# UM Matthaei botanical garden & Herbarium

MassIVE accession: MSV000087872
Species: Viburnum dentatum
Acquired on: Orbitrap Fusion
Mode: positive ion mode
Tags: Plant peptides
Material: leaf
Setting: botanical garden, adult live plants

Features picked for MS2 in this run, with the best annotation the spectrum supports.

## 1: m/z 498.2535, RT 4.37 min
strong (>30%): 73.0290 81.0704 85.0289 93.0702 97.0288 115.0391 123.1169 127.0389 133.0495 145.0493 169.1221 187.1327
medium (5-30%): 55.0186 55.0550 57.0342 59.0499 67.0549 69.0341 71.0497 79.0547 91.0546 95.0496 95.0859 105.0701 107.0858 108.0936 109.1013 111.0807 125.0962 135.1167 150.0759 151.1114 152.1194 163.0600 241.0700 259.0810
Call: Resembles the [M+NH4]+ spectrum of [(1S,5R)-6,6-Dimethylbicyclo[3.1.1]hept-2-en-2-yl]methyl 6-O-alpha-L-arabinopyranosyl-beta-D-glucopyranoside (CC1(C)C2CC=C(COC3OC(COC4OCC(O)C(O)C4O)C(O)C(O)C3O)C1C2, m/z 464.2490); the precursor differs by +H2O2. So [M+NH4]+ of C21H36O12. The formula is firmer than the structure.
Peaks: m/z 55.0186 C3H3O+; m/z 55.0550 C4H7+; m/z 57.0342 C3H5O+; m/z 69.0341 C4H5O+; m/z 73.0290 C3H5O2+; m/z 79.0547 C6H7+; m/z 85.0289 C4H5O2+; m/z 91.0546 C7H7+; m/z 93.0702 C7H9+; m/z 95.0496 C6H7O+; m/z 97.0288 C5H5O2+; m/z 105.0701 C8H9+; m/z 107.0858 C8H11+; m/z 115.0391 C5H7O3+; m/z 127.0389 C6H7O3+; m/z 133.0495 C5H9O4+; m/z 135.1167 C10H15+; m/z 145.0493 C6H9O4+; m/z 150.0759 C5H12NO4+; m/z 163.0600 C6H11O5+; m/z 169.1221 C10H17O2+; m/z 187.1327 C10H19O3+; m/z 241.0700 C11H13O6+; m/z 259.0810 C11H15O7+

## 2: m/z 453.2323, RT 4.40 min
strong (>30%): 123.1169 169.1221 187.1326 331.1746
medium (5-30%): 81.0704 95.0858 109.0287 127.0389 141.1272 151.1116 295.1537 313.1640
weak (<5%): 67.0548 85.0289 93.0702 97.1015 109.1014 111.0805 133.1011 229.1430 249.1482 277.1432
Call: C20H37O11+; most likely C20H36O11 as [M+H]+. No structure assigned.
Peaks: m/z 81.0704 C6H9+; m/z 95.0858 C7H11+; m/z 109.0287 C6H5O2+; m/z 123.1169 C9H15+; m/z 127.0389 C6H7O3+; m/z 141.1272 C9H17O+; m/z 151.1116 C10H15O+; m/z 169.1221 C10H17O2+; m/z 187.1326 C10H19O3+; m/z 229.1430 C12H21O4+; m/z 331.1746 C16H27O7+

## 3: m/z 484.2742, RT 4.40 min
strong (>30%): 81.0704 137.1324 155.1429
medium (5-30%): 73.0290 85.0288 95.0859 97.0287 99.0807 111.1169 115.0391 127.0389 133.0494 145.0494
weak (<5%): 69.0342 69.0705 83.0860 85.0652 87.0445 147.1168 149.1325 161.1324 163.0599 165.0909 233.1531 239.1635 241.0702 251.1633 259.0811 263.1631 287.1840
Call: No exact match. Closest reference: Linalyl beta-vicianoside, C=CC(C)(CCC=C(C)C)OC1OC(COC2OCC(O)C(O)C2O)C(O)C(O)C1O ([M+NH4]+ 466.2647), shifted by +18.0106 (+H2O). That gives C21H42NO11+. The link is tentative.
Peaks: m/z 69.0342 C4H5O+; m/z 69.0705 C5H9+; m/z 73.0290 C3H5O2+; m/z 81.0704 C6H9+; m/z 85.0288 C4H5O2+; m/z 85.0652 C5H9O+; m/z 87.0445 C4H7O2+; m/z 95.0859 C7H11+; m/z 97.0287 C5H5O2+; m/z 99.0807 C6H11O+; m/z 115.0391 C5H7O3+; m/z 127.0389 C6H7O3+; m/z 133.0494 C5H9O4+; m/z 137.1324 C10H17+; m/z 145.0494 C6H9O4+; m/z 155.1429 C10H19O+; m/z 163.0599 C6H11O5+; m/z 241.0702 C11H13O6+; m/z 259.0811 C11H15O7+

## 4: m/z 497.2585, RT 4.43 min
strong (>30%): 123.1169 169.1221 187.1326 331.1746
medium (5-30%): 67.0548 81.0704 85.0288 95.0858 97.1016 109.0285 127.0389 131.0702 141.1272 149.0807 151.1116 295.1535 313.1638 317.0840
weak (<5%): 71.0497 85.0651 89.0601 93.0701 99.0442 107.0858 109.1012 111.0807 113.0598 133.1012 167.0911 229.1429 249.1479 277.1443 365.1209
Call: C22H41O12+; most likely C22H40O12 as [M+H]+. No structure assigned.
Structure candidates for C22H40O12 [M+H]+, most likely first: CC(=CCCC(C)CCO)C(=O)OCC1OC(OCC(O)C(O)C(O)C(C)O)C(O)C(O)C1O (in silico) 13%; none of these 87%
Peaks: m/z 67.0548 C5H7+; m/z 81.0704 C6H9+; m/z 85.0288 C4H5O2+; m/z 95.0858 C7H11+; m/z 97.1016 C7H13+; m/z 109.0285 C6H5O2+; m/z 113.0598 C6H9O2+; m/z 123.1169 C9H15+; m/z 127.0389 C6H7O3+; m/z 131.0702 C6H11O3+; m/z 141.1272 C9H17O+; m/z 149.0807 C6H13O4+; m/z 151.1116 C10H15O+; m/z 169.1221 C10H17O2+; m/z 187.1326 C10H19O3+; m/z 331.1746 C16H27O7+

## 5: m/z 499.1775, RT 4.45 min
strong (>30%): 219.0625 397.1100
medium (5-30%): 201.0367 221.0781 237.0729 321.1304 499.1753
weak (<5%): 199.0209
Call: C21H32NaO12+; most likely C21H32O12 as [M+Na]+. No structure assigned.
Structure candidates for C21H32O12 [M+Na]+, most likely first: CC(C)CC(=O)OC1OC=C(COC2OC(CO)C(O)C(=O)C2O)C2CC(O)C(O)(CO)C12 (in silico) 8%; Kanokoside A, CC(C)CC(=O)OC1OC=C(COC2OC(CO)C(O)C(O)C2O)C2C3OC3C(O)(CO)C12 3%; none of these 89%
Peaks: m/z 201.0367 C6H10NaO6+; m/z 219.0625 C10H12NaO4+; m/z 221.0781 C10H14NaO4+; m/z 237.0729 C10H14NaO5+; m/z 321.1304 C15H22NaO6+; m/z 397.1100 C16H22NaO10+; m/z 499.1753 precursor

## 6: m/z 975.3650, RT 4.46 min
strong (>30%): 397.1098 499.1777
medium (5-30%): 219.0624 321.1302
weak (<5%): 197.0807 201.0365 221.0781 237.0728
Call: The ion is C42H64NaO24+. Class: Prenol lipids.
Peaks: m/z 219.0624 C10H12NaO4+; m/z 321.1302 C15H22NaO6+; m/z 397.1098 C16H22NaO10+; m/z 499.1777 C21H32NaO12+

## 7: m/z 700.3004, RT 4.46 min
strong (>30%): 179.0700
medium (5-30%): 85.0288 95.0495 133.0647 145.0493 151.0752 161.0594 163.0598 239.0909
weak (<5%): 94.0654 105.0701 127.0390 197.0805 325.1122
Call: C29H50NO18+; most likely C29H46O18 as [M+NH4]+. No structure assigned.
Peaks: m/z 85.0288 C4H5O2+; m/z 95.0495 C6H7O+; m/z 127.0390 C6H7O3+; m/z 133.0647 C9H9O+; m/z 145.0493 C6H9O4+; m/z 151.0752 C9H11O2+; m/z 163.0598 C6H11O5+; m/z 239.0909 C12H15O5+

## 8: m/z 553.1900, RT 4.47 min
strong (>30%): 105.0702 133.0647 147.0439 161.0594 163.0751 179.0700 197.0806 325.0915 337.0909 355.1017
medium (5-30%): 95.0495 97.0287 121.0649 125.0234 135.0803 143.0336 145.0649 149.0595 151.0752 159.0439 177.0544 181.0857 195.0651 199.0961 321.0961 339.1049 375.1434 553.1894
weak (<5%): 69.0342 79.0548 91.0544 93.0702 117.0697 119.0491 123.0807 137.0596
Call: The ion is C26H33O13+.
Peaks: m/z 69.0342 C4H5O+; m/z 91.0544 C7H7+; m/z 93.0702 C7H9+; m/z 95.0495 C6H7O+; m/z 97.0287 C5H5O2+; m/z 105.0702 C8H9+; m/z 121.0649 C8H9O+; m/z 125.0234 C6H5O3+; m/z 133.0647 C9H9O+; m/z 135.0803 C9H11O+; m/z 137.0596 C8H9O2+; m/z 143.0336 C6H7O4+; m/z 145.0649 C10H9O+; m/z 147.0439 C9H7O2+; m/z 149.0595 C9H9O2+; m/z 151.0752 C9H11O2+; m/z 159.0439 C10H7O2+; m/z 163.0751 C10H11O2+; m/z 177.0544 C10H9O3+; m/z 181.0857 C10H13O3+; m/z 195.0651 C10H11O4+; m/z 197.0806 C10H13O4+; m/z 199.0961 C10H15O4+; m/z 321.0961 C16H17O7+; m/z 325.0915 C15H17O8+; m/z 337.0909 C16H17O8+; m/z 355.1017 C16H19O9+; m/z 375.1434 C20H23O7+; m/z 553.1894 precursor

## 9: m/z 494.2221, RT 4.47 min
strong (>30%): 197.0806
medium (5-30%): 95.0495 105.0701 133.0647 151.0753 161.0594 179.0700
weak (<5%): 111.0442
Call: C21H36NO12+; most likely C21H32O12 as [M+NH4]+. No structure assigned.
Peaks: m/z 95.0495 C6H7O+; m/z 105.0701 C8H9+; m/z 133.0647 C9H9O+; m/z 151.0753 C9H11O2+; m/z 197.0806 C10H13O4+

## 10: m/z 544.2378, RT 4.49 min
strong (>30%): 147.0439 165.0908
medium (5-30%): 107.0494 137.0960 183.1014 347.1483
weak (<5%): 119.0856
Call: C25H38NO12+; most likely C25H34O12 as [M+NH4]+. No structure assigned.
Peaks: m/z 107.0494 C7H7O+; m/z 137.0960 C9H13O+; m/z 147.0439 C9H7O2+; m/z 165.0908 C10H13O2+; m/z 183.1014 C10H15O3+; m/z 347.1483 C19H23O6+

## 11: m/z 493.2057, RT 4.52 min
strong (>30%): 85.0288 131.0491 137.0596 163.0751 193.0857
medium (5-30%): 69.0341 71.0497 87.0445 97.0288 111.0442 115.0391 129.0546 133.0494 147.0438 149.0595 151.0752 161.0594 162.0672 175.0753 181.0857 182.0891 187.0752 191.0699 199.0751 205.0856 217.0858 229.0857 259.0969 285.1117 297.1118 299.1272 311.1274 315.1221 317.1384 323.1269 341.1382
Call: C25H33O10+; most likely C25H32O10 as [M+H]+. No structure assigned.
Peaks: m/z 69.0341 C4H5O+; m/z 71.0497 C4H7O+; m/z 85.0288 C4H5O2+; m/z 87.0445 C4H7O2+; m/z 97.0288 C5H5O2+; m/z 111.0442 C6H7O2+; m/z 115.0391 C5H7O3+; m/z 129.0546 C6H9O3+; m/z 131.0491 C9H7O+; m/z 133.0494 C5H9O4+; m/z 137.0596 C8H9O2+; m/z 147.0438 C9H7O2+; m/z 149.0595 C9H9O2+; m/z 151.0752 C9H11O2+; m/z 162.0672 C10H10O2+•; m/z 163.0751 C10H11O2+; m/z 175.0753 C11H11O2+; m/z 181.0857 C10H13O3+; m/z 187.0752 C12H11O2+; m/z 191.0699 C11H11O3+; m/z 193.0857 C11H13O3+; m/z 199.0751 C13H11O2+; m/z 205.0856 C12H13O3+; m/z 217.0858 C13H13O3+; m/z 229.0857 C14H13O3+; m/z 259.0969 C15H15O4+; m/z 285.1117 C17H17O4+; m/z 297.1118 C18H17O4+; m/z 299.1272 C18H19O4+; m/z 311.1274 C19H19O4+; m/z 315.1221 C18H19O5+; m/z 317.1384 C18H21O5+; m/z 341.1382 C20H21O5+

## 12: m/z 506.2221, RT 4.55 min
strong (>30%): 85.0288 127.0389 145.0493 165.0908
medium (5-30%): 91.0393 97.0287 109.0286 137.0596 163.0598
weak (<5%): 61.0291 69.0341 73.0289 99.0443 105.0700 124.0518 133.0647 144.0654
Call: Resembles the [M+NH4]+ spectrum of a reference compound (C=CCc1ccc(OC2OC(COC3OC(CO)C(O)C(O)C3O)C(O)C(O)C2O)c(O)c1, m/z 492.2076); the precursor differs by +CH2. Formula C22H32O12, [M+NH4]+. Reads as one more CH2 (methylated form or homolog).
Peaks: m/z 61.0291 C2H5O2+; m/z 69.0341 C4H5O+; m/z 73.0289 C3H5O2+; m/z 85.0288 C4H5O2+; m/z 91.0393 C3H7O3+; m/z 97.0287 C5H5O2+; m/z 99.0443 C5H7O2+; m/z 105.0700 C8H9+; m/z 109.0286 C6H5O2+; m/z 127.0389 C6H7O3+; m/z 133.0647 C9H9O+; m/z 137.0596 C8H9O2+; m/z 145.0493 C6H9O4+; m/z 163.0598 C6H11O5+; m/z 165.0908 C10H13O2+

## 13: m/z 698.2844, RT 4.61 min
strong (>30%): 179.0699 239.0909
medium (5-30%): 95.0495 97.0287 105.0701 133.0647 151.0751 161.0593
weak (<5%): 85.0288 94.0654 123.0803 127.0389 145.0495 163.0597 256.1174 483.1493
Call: C29H48NO18+; most likely C29H44O18 as [M+NH4]+. No structure assigned.
Peaks: m/z 95.0495 C6H7O+; m/z 97.0287 C5H5O2+; m/z 105.0701 C8H9+; m/z 133.0647 C9H9O+; m/z 151.0751 C9H11O2+; m/z 239.0909 C12H15O5+

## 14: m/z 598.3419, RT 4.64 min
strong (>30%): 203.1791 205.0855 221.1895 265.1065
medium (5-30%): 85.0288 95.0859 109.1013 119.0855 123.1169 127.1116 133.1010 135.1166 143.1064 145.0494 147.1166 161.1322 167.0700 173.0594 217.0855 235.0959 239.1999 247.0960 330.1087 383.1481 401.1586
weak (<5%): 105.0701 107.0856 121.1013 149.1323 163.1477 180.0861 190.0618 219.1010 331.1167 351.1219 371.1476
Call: C27H52NO13+; most likely C27H48O13 as [M+NH4]+. No structure assigned.
Peaks: m/z 85.0288 C4H5O2+; m/z 95.0859 C7H11+; m/z 105.0701 C8H9+; m/z 107.0856 C8H11+; m/z 109.1013 C8H13+; m/z 119.0855 C9H11+; m/z 123.1169 C9H15+; m/z 127.1116 C8H15O+; m/z 133.1010 C10H13+; m/z 135.1166 C10H15+; m/z 143.1064 C8H15O2+; m/z 145.0494 C6H9O4+; m/z 147.1166 C11H15+; m/z 161.1322 C12H17+; m/z 167.0700 C9H11O3+; m/z 173.0594 C11H9O2+; m/z 180.0861 C6H14NO5+; m/z 203.1791 C15H23+; m/z 205.0855 C12H13O3+; m/z 217.0855 C13H13O3+; m/z 221.1895 C15H25O+; m/z 235.0959 C13H15O4+; m/z 239.1999 C15H27O2+; m/z 247.0960 C14H15O4+; m/z 265.1065 C14H17O5+

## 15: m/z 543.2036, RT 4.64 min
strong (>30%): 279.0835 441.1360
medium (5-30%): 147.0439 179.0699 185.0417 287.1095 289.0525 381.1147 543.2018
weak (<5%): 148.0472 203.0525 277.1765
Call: C23H36NaO13+; most likely C23H36O13 as [M+Na]+. No structure assigned.
Peaks: m/z 147.0439 C9H7O2+; m/z 185.0417 C6H10NaO5+; m/z 279.0835 C12H16NaO6+; m/z 287.1095 C11H20NaO7+; m/z 289.0525 C9H14NaO9+; m/z 381.1147 C16H22NaO9+; m/z 441.1360 C18H26NaO11+; m/z 543.2018 precursor

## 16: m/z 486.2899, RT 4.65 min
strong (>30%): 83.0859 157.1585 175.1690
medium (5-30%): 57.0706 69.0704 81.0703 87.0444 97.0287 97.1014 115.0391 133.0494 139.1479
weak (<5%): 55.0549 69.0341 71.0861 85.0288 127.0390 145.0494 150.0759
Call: C21H44NO11+; most likely C21H40O11 as [M+NH4]+. No structure assigned. Class: Fatty Acyls.
Peaks: m/z 57.0706 C4H9+; m/z 69.0341 C4H5O+; m/z 69.0704 C5H9+; m/z 81.0703 C6H9+; m/z 83.0859 C6H11+; m/z 85.0288 C4H5O2+; m/z 87.0444 C4H7O2+; m/z 97.0287 C5H5O2+; m/z 97.1014 C7H13+; m/z 115.0391 C5H7O3+; m/z 133.0494 C5H9O4+; m/z 139.1479 C10H19+; m/z 157.1585 C10H21O+; m/z 175.1690 C10H23O2+

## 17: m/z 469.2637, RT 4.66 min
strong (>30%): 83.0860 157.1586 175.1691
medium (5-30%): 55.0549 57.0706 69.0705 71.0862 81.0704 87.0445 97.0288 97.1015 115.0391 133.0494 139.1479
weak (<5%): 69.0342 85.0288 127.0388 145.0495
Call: The ion is C21H41O11+. Class: Fatty Acyls.
Peaks: m/z 55.0549 C4H7+; m/z 57.0706 C4H9+; m/z 69.0705 C5H9+; m/z 71.0862 C5H11+; m/z 81.0704 C6H9+; m/z 83.0860 C6H11+; m/z 87.0445 C4H7O2+; m/z 97.0288 C5H5O2+; m/z 97.1015 C7H13+; m/z 115.0391 C5H7O3+; m/z 133.0494 C5H9O4+; m/z 139.1479 C10H19+; m/z 157.1586 C10H21O+; m/z 175.1691 C10H23O2+

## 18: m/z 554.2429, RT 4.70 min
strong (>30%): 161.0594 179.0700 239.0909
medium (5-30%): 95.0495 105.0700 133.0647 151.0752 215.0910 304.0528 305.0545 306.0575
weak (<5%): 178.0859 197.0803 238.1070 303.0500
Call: C23H40NO14+; most likely C23H36O14 as [M+NH4]+. No structure assigned.
Structure candidates for C23H36O14 [M+NH4]+, most likely first: CC(=O)OCC1(O)C(O)CC2C(COC3(O)OC(CO)C(O)C(O)C3O)=COC(OC(=O)CC(C)C)C21 (in silico) 9%; CC(=O)OCC1(O)C(O)CC2C(COC3OC(CO)C(O)C(O)(O)C3O)=COC(OC(=O)CC(C)C)C21 (in silico) 4%; none of these 87%
Peaks: m/z 95.0495 C6H7O+; m/z 105.0700 C8H9+; m/z 133.0647 C9H9O+; m/z 151.0752 C9H11O2+; m/z 215.0910 C10H15O5+; m/z 239.0909 C12H15O5+; m/z 303.0500 C15H11O7+
